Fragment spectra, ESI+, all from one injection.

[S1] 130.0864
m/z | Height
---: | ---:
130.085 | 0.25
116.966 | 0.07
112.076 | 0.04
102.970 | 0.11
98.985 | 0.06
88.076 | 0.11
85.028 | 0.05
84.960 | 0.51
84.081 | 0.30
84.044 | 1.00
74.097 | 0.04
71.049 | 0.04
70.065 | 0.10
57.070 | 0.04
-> Composition C6H12NO2+; not identified further.
Assigned peaks: 70.065 = C4H8N+ (C2H4O2 lost) | 84.044 = C4H6NO+ (C2H6O lost) | 84.081 = C5H10N+ (CH2O2 lost) | 85.028 = C4H5O2+ (C2H7N lost) | 88.076 = C4H10NO+ (C2H2O lost) | 112.076 = C6H10NO+ (H2O lost) | 130.085 = C6H12NO2+ precursor

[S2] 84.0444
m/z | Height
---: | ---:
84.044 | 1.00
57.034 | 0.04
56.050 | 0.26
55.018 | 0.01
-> Composition C4H6NO+; not identified further.
Assigned peaks: 55.018 = C3H3O+ (CH3N lost) | 56.050 = C3H6N+ (CO lost) | 57.034 = C3H5O+ (HCN lost) | 84.044 = C4H6NO+ precursor

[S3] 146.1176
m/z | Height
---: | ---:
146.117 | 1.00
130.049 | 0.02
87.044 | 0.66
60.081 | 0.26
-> Composition C7H16NO2+; not identified further.
Assigned peaks: 60.081 = C3H10N+ (C4H6O2 lost) | 87.044 = C4H7O2+ (C3H9N lost) | 146.117 = C7H16NO2+ precursor

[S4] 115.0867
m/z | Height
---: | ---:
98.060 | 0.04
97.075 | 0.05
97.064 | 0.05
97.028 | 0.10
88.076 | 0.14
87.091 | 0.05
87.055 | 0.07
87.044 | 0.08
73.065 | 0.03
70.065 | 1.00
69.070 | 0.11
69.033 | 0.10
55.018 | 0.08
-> Likely formula C5H10N2O ([M+H]+, ion C5H11N2O+).
Assigned peaks: 55.018 = C3H3O+ (C2H8N2 lost) | 69.033 = C4H5O+ (CH6N2 lost) | 70.065 = C4H8N+ (CH3NO lost) | 87.055 = C3H7N2O+ (C2H4 lost) | 87.091 = C4H11N2+ (CO lost) | 88.076 = C4H10NO+ (HCN lost) | 97.075 = C5H9N2+ (H2O lost)
Ranked candidates: 3-aminopiperidin-2-one, NC1CCCNC1=O as [M+H]+ 37% | prolinamide, NC(=O)C1CCCN1 as [M+H]+ 6% | Ornithine, NCCCC(N)C(=O)O as [M+H-H2O]+ 5% | not listed 52%

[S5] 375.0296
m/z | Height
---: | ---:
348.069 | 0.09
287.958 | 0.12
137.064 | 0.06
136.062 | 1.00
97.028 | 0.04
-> Unknown.

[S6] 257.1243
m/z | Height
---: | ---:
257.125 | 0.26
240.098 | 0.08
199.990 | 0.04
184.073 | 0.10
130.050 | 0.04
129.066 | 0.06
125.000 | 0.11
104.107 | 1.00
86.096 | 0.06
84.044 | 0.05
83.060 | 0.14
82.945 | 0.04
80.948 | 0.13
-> Composition C10H17N4O4+; not identified further. Another ion of the same compound would help confirm this.
Assigned peaks: 83.060 = C4H7N2+ | 84.044 = C4H6NO+ | 86.096 = C5H12N+ | 104.107 = C5H14NO+ | 129.066 = C5H9N2O2+ | 240.098 = C10H14N3O4+ (NH3 lost) | 257.125 = C10H17N4O4+ precursor

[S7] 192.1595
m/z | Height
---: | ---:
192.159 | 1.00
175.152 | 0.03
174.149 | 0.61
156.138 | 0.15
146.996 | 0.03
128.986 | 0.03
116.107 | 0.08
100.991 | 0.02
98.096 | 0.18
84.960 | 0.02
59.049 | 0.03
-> Level 2: Triisopropanolamine | C9H21NO3 | [M+H]+ | CC(O)CN(CC(C)O)CC(C)O. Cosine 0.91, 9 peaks.
Assigned peaks: 59.049 = C3H7O+ | 98.096 = C6H12N+ (C3H10O3 lost) | 116.107 = C6H14NO+ (C3H8O2 lost) | 156.138 = C9H18NO+ (2 H2O lost) | 174.149 = C9H20NO2+ (H2O lost) | 192.159 = C9H22NO3+ precursor

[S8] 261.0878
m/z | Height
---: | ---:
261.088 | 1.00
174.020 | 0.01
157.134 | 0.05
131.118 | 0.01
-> Best structure, with high confidence: 4-(2-Hydroxyethyl)-1-piperazineethanesulfonic acid, O=S(=O)(O)CCN1CCN(CCO)CC1 (C8H18N2O4S, [M+Na]+).
Assigned peaks: 131.118 = C6H15N2O+ from *N1CCN(CCO)CC1 | 157.134 = C8H17N2O+ from *CCN1CCN(CCO)CC1 | 174.020 = C4H9NNaO3S+ (C4H9NO lost) | 261.088 = C8H18N2NaO4S+ precursor
Ranked candidates for C8H18N2O4S [M+Na]+: 4-(2-Hydroxyethyl)-1-piperazineethanesulfonic acid, O=S(=O)(O)CCN1CCN(CCO)CC1 96% | not listed 4%
